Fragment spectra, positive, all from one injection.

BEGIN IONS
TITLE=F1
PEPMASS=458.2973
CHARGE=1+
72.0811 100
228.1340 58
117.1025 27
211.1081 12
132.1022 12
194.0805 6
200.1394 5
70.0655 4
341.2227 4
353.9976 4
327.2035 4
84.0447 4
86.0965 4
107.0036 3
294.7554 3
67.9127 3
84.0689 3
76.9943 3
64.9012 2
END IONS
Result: Likely formula C21H39N5O6 ([M+H]+, ion C21H40N5O6+). (p = 0.98). RT = 2.7 min.
Peak assignments: 70.0655 C4H8N+; 72.0811 C4H10N+; 117.1025 C5H13N2O+; 132.1022 C6H14NO2+; 194.0805 C10H12NO3+; 200.1394 C9H18N3O2+; 211.1081 C10H15N2O3+; 228.1340 C10H18N3O3+
Structure candidates for C21H39N5O6 [M+H]+, most likely first: 7% CC(C)CC(NC(=O)C(NC(=O)C(CCC(N)=O)NC(=O)C(N)C(C)C)C(C)C)C(=O)O (in silico); 3% CCC(C)C(NC(=O)C(NC(=O)C(CCC(N)=O)NC(=O)C(N)C(C)C)C(C)C)C(=O)O (in silico); 90% not listed

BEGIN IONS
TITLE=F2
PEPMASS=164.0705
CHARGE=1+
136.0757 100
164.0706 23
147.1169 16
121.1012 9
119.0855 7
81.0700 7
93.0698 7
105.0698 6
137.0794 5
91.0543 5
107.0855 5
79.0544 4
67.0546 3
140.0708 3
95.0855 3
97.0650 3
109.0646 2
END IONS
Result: Ion formula C9H10NO2+; adduct and structure open. (p = 0.98). RT = 3.3 min.
Peak assignments: 81.0700 C6H9+ (C3HNO2 lost); 91.0543 C7H7+ (C2H3NO2 lost); 93.0698 C7H9+ (C2HNO2 lost); 105.0698 C8H9+ (CHNO2 lost); 136.0757 C8H10NO+ (CO lost); 164.0706 C9H10NO2+ precursor
Structure candidates for C9H11NO3 [M+H-H2O]+, most likely first: 15% Tyrosine, NC(Cc1ccc(O)cc1)C(=O)O; 5% 2-(2-imino-6-oxocyclohexylidene)propanoic acid, CC(C(=O)O)=C1C(=N)CCCC1=O; 4% CC(=O)c1c(CO)cnc(C)c1O; 3% 3-Hydroxyphenylalanine, NC(Cc1cccc(O)c1)C(=O)O; 73% not listed

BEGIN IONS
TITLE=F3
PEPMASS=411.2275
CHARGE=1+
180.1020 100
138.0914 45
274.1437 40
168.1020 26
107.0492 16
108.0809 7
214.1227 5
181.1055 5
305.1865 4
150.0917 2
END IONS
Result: Likely formula C24H30N2O4 ([M+H]+, ion C24H31N2O4+). (p = 0.89). RT = 3.1 min.
Peak assignments: 107.0492 C7H7O+; 108.0809 C7H10N+; 138.0914 C8H12NO+; 168.1020 C9H14NO2+; 180.1020 C10H14NO2+; 214.1227 C14H16NO+; 274.1437 C16H20NO3+; 305.1865 C17H25N2O3+

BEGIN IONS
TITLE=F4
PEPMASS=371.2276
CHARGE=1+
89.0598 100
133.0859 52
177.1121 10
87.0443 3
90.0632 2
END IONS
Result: Ion formula C16H35O9+; adduct and structure open. (p = 0.99). RT = 2.5 min.
Peak assignments: 89.0598 C4H9O2+; 133.0859 C6H13O3+; 177.1121 C8H17O4+

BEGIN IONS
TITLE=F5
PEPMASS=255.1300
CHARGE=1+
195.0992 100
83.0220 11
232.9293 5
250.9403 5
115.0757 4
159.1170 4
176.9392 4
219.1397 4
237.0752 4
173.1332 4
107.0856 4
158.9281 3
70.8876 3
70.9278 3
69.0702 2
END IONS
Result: No confident match or formula. RT = 2.6 min

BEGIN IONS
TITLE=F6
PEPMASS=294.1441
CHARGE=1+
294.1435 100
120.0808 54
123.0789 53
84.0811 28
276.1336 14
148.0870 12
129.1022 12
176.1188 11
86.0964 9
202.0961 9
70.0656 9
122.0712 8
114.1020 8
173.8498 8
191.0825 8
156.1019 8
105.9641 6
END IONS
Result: Best ion formula, uncertain: C14H20N3O4+. Another ion of the same compound would help confirm this. (p = 0.55). RT = 0.6 min.
Peak assignments: 70.0656 C4H8N+; 84.0811 C5H10N+; 86.0964 C5H12N+; 114.1020 C5H12N3+; 120.0808 C8H10N+; 122.0712 C6H8N3+; 123.0789 C6H9N3+•; 129.1022 C6H13N2O+; 148.0870 C8H10N3+; 156.1019 C8H14NO2+; 176.1188 C10H14N3+; 191.0825 C10H11N2O2+; 276.1336 C14H18N3O3+ (H2O lost); 294.1435 C14H20N3O4+ precursor

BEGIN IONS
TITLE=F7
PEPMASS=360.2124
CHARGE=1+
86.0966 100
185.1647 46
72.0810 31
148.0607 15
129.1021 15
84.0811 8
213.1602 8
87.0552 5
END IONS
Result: Likely formula C16H29N3O6 ([M+H]+, ion C16H30N3O6+). (p = 0.97). RT = 0.6 min.
Peak assignments: 72.0810 C4H10N+; 84.0811 C5H10N+; 86.0966 C5H12N+; 87.0552 C3H7N2O+; 129.1021 C6H13N2O+; 148.0607 C5H10NO4+; 185.1647 C10H21N2O+; 213.1602 C11H21N2O2+
Structure candidates for C16H29N3O6 [M+H]+, most likely first: 48% Ile-Val-Glu, CCC(C)C(N)C(=O)NC(C(=O)NC(CCC(=O)O)C(=O)O)C(C)C; 6% Leu-Val-Glu, CC(C)CC(N)C(=O)NC(C(=O)NC(CCC(=O)O)C(=O)O)C(C)C; 4% Val-Ile-Glu, CCC(C)C(NC(=O)C(N)C(C)C)C(=O)NC(CCC(=O)O)C(=O)O; 42% not listed

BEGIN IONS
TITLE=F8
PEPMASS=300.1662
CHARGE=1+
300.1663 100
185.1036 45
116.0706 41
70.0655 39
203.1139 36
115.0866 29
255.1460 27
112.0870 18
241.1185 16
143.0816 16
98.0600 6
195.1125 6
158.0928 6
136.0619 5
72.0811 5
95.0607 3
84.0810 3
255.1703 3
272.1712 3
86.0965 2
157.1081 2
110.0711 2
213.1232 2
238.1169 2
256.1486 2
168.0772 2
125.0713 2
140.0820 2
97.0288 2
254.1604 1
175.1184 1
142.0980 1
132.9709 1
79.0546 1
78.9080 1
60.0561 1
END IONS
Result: Likely formula C12H21N5O4 ([M+H]+, ion C12H22N5O4+). (p = 0.97). RT = 0.4 min.
Peak assignments: 70.0655 C4H8N+; 72.0811 C4H10N+; 84.0810 C5H10N+; 86.0965 C5H12N+; 95.0607 C5H7N2+; 98.0600 C5H8NO+; 110.0711 C5H8N3+; 112.0870 C5H10N3+; 115.0866 C5H11N2O+; 116.0706 C5H10NO2+; 136.0619 C5H6N5+; 143.0816 C6H11N2O2+; 157.1081 C6H13N4O+; 158.0928 C6H12N3O2+; 185.1036 C7H13N4O2+; 195.1125 C10H15N2O2+; 203.1139 C7H15N4O3+ (C5H7NO lost); 241.1185 C11H17N2O4+ (CH5N3 lost); 255.1460 C11H19N4O3+ (CH3NO lost); 272.1712 C11H22N5O3+ (CO lost); 300.1663 C12H22N5O4+ precursor
Structure candidates for C12H21N5O4 [M+H]+, most likely first: 15% N=C(N)NCCCC(NC=O)C(=O)N1CCCC1C(=O)O (in silico); 85% not listed

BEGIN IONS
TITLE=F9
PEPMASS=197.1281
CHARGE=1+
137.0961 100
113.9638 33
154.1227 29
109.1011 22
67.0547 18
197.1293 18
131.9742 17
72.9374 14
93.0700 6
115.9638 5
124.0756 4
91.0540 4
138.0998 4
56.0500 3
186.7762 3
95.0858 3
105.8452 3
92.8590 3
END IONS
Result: Ion formula C10H17N2O2+; adduct and structure open. (p = 0.97). RT = 2.6 min.
Peak assignments: 67.0547 C5H7+; 91.0540 C7H7+; 93.0700 C7H9+; 109.1011 C8H13+ (C2H4N2O2 lost); 124.0756 C7H10NO+ (C3H7NO lost); 137.0961 C9H13O+ (CH4N2O lost); 154.1227 C9H16NO+ (HNCO lost); 197.1293 C10H17N2O2+ precursor

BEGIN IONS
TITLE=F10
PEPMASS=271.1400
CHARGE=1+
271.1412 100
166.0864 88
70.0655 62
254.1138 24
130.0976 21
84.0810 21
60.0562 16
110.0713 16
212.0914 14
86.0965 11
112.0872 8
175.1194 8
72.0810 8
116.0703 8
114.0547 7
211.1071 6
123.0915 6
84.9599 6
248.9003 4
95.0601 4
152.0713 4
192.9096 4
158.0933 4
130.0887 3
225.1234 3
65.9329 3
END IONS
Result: Ion formula C11H19N4O4+; adduct and structure open. (p = 0.99). RT = 0.4 min.
Peak assignments: 70.0655 C4H8N+; 72.0810 C4H10N+; 84.0810 C5H10N+; 86.0965 C5H12N+; 95.0601 C5H7N2+; 110.0713 C5H8N3+; 112.0872 C5H10N3+; 114.0547 C5H8NO2+; 116.0703 C5H10NO2+; 123.0915 C7H11N2+; 130.0976 C5H12N3O+; 152.0713 C8H10NO2+; 158.0933 C6H12N3O2+; 166.0864 C9H12NO2+; 175.1194 C6H15N4O2+ (C5H4O2 lost); 211.1071 C10H15N2O3+ (CH4N2O lost); 212.0914 C10H14NO4+ (CH5N3 lost); 254.1138 C11H16N3O4+ (NH3 lost); 271.1412 C11H19N4O4+ precursor

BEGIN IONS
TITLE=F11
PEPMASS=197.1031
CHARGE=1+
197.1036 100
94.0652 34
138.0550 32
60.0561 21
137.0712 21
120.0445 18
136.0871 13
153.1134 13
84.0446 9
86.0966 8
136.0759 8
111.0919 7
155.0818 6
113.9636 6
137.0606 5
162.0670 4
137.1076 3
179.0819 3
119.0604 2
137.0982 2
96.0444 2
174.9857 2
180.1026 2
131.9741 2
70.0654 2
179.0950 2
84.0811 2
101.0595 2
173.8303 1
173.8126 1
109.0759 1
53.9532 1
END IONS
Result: Best ion formula, uncertain: C8H13N4O2+. (p = 0.75). RT = 0.6 min.
Peak assignments: 70.0654 C4H8N+; 84.0446 C4H6NO+; 84.0811 C5H10N+; 86.0966 C5H12N+; 94.0652 C6H8N+; 96.0444 C5H6NO+; 101.0595 C5H9O2+ (C3H4N4 lost); 111.0919 C6H11N2+ (C2H2N2O2 lost); 119.0604 C7H7N2+ (CH6N2O2 lost); 120.0445 C7H6NO+ (CH7N3O lost); 136.0871 C7H10N3+ (CH3NO2 lost); 137.0712 C7H9N2O+ (CH4N2O lost); 138.0550 C7H8NO2+ (CH5N3 lost); 153.1134 C7H13N4+ (CO2 lost); 155.0818 C7H11N2O2+ (CH2N2 lost); 162.0670 C8H8N3O+ (H2O + NH3 lost); 197.1036 C8H13N4O2+ precursor

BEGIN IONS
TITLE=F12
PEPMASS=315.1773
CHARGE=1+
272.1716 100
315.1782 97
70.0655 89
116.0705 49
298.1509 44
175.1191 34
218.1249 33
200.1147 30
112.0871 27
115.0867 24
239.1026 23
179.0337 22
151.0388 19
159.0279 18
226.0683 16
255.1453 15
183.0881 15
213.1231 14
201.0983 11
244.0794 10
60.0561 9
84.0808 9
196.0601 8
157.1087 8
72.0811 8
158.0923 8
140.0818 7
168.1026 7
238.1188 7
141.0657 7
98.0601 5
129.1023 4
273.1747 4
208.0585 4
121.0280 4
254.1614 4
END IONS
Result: Likely formula C12H22N6O4 ([M+H]+, ion C12H23N6O4+). Class: Polypeptides. (p = 0.99). RT = 0.4 min.
Peak assignments: 70.0655 C4H8N+; 72.0811 C4H10N+; 84.0808 C5H10N+; 98.0601 C5H8NO+; 112.0871 C5H10N3+; 115.0867 C5H11N2O+; 116.0705 C5H10NO2+; 129.1023 C6H13N2O+; 140.0818 C6H10N3O+; 141.0657 C6H9N2O2+; 151.0388 C8H7O3+; 157.1087 C6H13N4O+; 158.0923 C6H12N3O2+; 159.0279 C4H5N3O4+•; 168.1026 C9H14NO2+; 175.1191 C6H15N4O2+; 183.0881 C7H11N4O2+; 196.0601 C9H10NO4+; 200.1147 C7H14N5O2+; 201.0983 C7H13N4O3+; 213.1231 C10H17N2O3+; 218.1249 C7H16N5O3+ (C5H7NO lost); 238.1188 C11H16N3O3+ (CH7N3O lost); 255.1453 C11H19N4O3+ (CH4N2O lost); 272.1716 C11H22N5O3+ (HNCO lost); 298.1509 C12H20N5O4+ (NH3 lost); 315.1782 C12H23N6O4+ precursor

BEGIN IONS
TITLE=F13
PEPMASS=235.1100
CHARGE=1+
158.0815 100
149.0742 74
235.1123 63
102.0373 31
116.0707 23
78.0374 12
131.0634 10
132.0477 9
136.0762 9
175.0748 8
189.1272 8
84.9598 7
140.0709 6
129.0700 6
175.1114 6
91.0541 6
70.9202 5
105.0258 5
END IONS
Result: Likely formula C9H18N2O3S ([M+H]+, ion C9H19N2O3S+). Class: Carboxylic acids and derivatives. (p = 0.95). RT = 2.4 min.
Peak assignments: 78.0374 C2H8NS+; 91.0541 C7H7+; 102.0373 C4H8NS+; 116.0707 C5H10NO2+; 131.0634 C5H11N2S+; 132.0477 C5H10NOS+; 136.0762 C8H10NO+ (CH9NO2S lost); 140.0709 C7H10NO2+ (C2H9NOS lost); 149.0742 C5H13N2OS+ (C4H6O2 lost); 158.0815 C7H12NO3+ (C2H7NS lost); 235.1123 C9H19N2O3S+ precursor

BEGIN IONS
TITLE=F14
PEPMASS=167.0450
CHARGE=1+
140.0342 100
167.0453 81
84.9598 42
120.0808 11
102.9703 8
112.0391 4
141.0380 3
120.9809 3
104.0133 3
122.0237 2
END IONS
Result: Likely formula C7H6N2O3 ([M+H]+, ion C7H7N2O3+). (p = 0.99). RT = 0.6 min.
Peak assignments: 140.0342 C6H6NO3+ (HCN lost); 167.0453 C7H7N2O3+ precursor
Structure candidates for C7H6N2O3 [M+H]+, most likely first: 12% 6-carbamoylpyridine-2-carboxylic acid, NC(=O)c1cccc(C(=O)O)n1; 8% 2-carbamoylpyridine-4-carboxylic acid, NC(=O)c1cc(C(=O)O)ccn1; 80% not listed

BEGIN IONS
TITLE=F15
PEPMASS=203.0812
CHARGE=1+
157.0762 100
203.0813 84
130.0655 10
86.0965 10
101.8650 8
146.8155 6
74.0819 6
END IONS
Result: Ion formula C11H11N2O2+; adduct and structure open. (p = 1.00). RT = 2.0 min.
Peak assignments: 130.0655 C9H8N+ (C2H3NO2 lost); 157.0762 C10H9N2+ (CH2O2 lost); 203.0813 C11H11N2O2+ precursor
Structure candidates for C11H10N2O2 [M+H]+, most likely first: 11% Imino-tryptophan, N=C(Cc1c[nH]c2ccccc12)C(=O)O; 89% not listed

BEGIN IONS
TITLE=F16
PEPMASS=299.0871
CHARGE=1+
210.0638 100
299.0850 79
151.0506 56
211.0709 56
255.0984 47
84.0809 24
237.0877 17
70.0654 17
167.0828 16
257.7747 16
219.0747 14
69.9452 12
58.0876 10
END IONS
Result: Level 4: C12H14N2O7 | [M+H]+. RT = 0.6 min.
Peak assignments: 70.0654 C4H8N+; 84.0809 C5H10N+; 151.0506 C7H7N2O2+; 210.0638 C9H10N2O4+•; 211.0709 C9H11N2O4+ (C3H4O3 lost); 237.0877 C11H13N2O4+ (CH2O3 lost); 255.0984 C11H15N2O5+ (CO2 lost); 299.0850 C12H15N2O7+ precursor

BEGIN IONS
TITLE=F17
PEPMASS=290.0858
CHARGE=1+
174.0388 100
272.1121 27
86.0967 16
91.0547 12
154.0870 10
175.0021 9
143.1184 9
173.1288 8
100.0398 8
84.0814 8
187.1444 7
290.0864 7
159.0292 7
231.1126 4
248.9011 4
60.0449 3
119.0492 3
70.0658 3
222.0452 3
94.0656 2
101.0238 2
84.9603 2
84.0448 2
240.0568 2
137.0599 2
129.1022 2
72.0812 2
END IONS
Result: Likely formula C10H13N5O4 ([M+Na]+, ion C10H13N5NaO4+). (p = 0.94). RT = 0.5 min.
Peak assignments: 84.0814 C5H10N+; 91.0547 C7H7+; 100.0398 C4H6NO2+; 154.0870 C8H12NO2+; 174.0388 C5H5N5NaO+; 290.0864 C10H13N5NaO4+ precursor
Structure candidates for C10H13N5O4 [M+Na]+, most likely first: 15% 2'-Deoxyguanosine, N=c1nc(O)c2ncn(C3CC(O)C(CO)O3)c2[nH]1; 4% Nc1nc(=O)c2ncn(C3OC(CO)CC3O)c2[nH]1; 81% not listed

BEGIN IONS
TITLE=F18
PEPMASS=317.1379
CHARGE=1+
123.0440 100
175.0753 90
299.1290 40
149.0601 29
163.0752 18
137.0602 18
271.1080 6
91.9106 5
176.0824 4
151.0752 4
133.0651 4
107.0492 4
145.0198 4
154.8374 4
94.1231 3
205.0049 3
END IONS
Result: Ion formula C18H21O5+; adduct and structure open. (p = 1.00). RT = 2.5 min.
Peak assignments: 123.0440 C7H7O2+; 137.0602 C8H9O2+; 149.0601 C9H9O2+; 163.0752 C10H11O2+; 175.0753 C11H11O2+; 299.1290 C18H19O4+ (H2O lost)

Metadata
Organism or sample type: Rattus norvegicus
Mass spectrometer: Q Exactive
Preparation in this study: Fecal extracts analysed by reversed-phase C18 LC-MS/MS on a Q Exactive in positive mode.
Material: feces
Treatment: control diet
Setting: normal light-dark cycle
Data set: ONR Primary - Rat - fecal
Repository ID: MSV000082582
